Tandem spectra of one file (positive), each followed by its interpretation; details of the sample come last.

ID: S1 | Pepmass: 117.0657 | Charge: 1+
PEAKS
56.050;100% (C3H6N+ (loss of CH3NO2))
70.065;12%
72.081;16%
76.040;39% (C2H6NO2+ (loss of C2H3N))
85.040;91% (C3H5N2O+ (loss of CH4O))
98.071;10%
117.066;67% (C4H9N2O2+ precursor)
//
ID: Ion formula C4H9N2O2+; adduct and structure open. RT = 705 s

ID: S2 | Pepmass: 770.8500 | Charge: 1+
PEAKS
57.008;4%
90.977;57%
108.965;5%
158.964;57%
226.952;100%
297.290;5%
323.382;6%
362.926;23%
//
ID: Not annotated. RT = 582 s

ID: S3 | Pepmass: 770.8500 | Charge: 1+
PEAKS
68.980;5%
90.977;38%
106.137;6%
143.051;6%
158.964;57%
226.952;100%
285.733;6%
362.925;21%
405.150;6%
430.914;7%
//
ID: Not annotated. RT = 612 s

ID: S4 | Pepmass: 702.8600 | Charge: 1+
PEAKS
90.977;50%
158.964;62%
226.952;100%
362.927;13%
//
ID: Not annotated. RT = 607 s

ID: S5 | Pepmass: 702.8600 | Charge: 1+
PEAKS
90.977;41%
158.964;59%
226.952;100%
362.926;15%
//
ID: No annotation. RT = 577 s

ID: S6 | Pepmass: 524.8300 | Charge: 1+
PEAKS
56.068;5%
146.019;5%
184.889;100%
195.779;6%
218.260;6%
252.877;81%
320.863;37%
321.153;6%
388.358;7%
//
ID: Not annotated. RT = 553 s

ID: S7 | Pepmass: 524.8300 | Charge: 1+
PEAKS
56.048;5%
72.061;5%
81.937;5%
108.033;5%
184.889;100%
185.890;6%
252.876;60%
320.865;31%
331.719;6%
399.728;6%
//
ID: Unknown. RT = 523 s

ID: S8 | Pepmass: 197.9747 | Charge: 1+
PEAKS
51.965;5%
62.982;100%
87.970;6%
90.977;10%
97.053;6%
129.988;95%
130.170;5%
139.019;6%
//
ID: Not annotated. RT = 583 s

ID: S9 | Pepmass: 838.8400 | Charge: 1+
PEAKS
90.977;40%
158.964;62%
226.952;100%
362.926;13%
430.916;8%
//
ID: Unassigned. RT = 528 s

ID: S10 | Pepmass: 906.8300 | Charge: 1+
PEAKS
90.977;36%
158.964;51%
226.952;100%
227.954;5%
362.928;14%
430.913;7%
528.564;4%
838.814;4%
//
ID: Not annotated. RT = 542 s

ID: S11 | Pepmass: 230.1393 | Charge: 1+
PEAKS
107.060;1% (C6H7N2+)
124.087;1% (C6H10N3+)
148.087;12% (C8H10N3+ (loss of C4H6N2))
149.071;7%
172.087;1% (C10H10N3+ (loss of C2H6N2))
184.889;9%
189.113;22% (C10H13N4+ (loss of C2H3N))
190.098;6%
190.115;1%
211.127;1%
213.114;3% (C12H13N4+ (loss of NH3))
230.140;100% (C12H16N5+ precursor)
//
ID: Ion formula C12H16N5+; adduct and structure open. RT = 706 s

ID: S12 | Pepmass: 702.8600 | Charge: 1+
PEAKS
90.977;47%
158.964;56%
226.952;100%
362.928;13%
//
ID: No confident match or formula. RT = 546 s

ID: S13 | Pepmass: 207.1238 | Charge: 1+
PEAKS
58.066;4% (C3H8N+)
83.060;18% (C4H7N2+)
84.044;5% (C4H6NO+)
84.960;8%
120.081;21% (C8H10N+ (loss of C2H5N3O))
124.087;32% (C6H10N3+ (loss of C4H5NO))
140.069;5%
148.087;19% (C8H10N3+ (loss of C2H5NO))
149.060;24%
165.114;100% (C8H13N4+ (loss of C2H2O))
166.098;25% (C8H12N3O+ (loss of C2H3N))
190.098;5% (C10H12N3O+ (loss of NH3))
207.124;22% (C10H15N4O+ precursor)
//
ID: Ion C10H15N4O+, likely [M+H]+ of C10H14N4O; structure open. RT = 525 s

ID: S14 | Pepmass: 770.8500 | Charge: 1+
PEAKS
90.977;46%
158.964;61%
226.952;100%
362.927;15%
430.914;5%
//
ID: No confident match or formula. RT = 521 s

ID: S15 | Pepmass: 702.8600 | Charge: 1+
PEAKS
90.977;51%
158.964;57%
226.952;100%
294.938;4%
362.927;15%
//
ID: No confident match or formula. RT = 516 s

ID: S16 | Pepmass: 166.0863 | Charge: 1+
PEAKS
83.060;8%
84.960;7%
107.060;13%
120.081;100% (C8H10N+ phenylalanine immonium)
124.087;69%
125.071;8%
125.082;5%
148.087;16%
//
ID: Phenylalanine, NC(Cc1ccccc1)C(=O)O; C9H11NO2, [M+H]+. No standard was run. Likely class: Carboxylic acids and derivatives. RT = 521 s.
Chance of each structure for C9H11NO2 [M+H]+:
  0.90 Phenylalanine, NC(Cc1ccccc1)C(=O)O
  0.10 something else

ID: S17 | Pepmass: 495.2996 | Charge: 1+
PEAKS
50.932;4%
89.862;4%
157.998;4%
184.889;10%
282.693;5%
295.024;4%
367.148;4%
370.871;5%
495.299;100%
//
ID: Unassigned. RT = 530 s

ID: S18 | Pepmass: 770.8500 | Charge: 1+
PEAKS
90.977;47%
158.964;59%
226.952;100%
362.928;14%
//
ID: Unknown. RT = 551 s

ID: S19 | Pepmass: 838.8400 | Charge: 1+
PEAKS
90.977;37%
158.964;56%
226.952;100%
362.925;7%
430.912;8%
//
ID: Unassigned. RT = 558 s

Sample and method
Source: Homo sapiens
MS platform: Q Exactive
Preparation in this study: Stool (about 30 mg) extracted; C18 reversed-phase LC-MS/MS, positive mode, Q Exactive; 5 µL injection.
Method: C18 reversed-phase, positive mode, Q Exactive
Clinical group: inflammatory bowel disease
Material: feces
Study: SEED - Hyperbaric
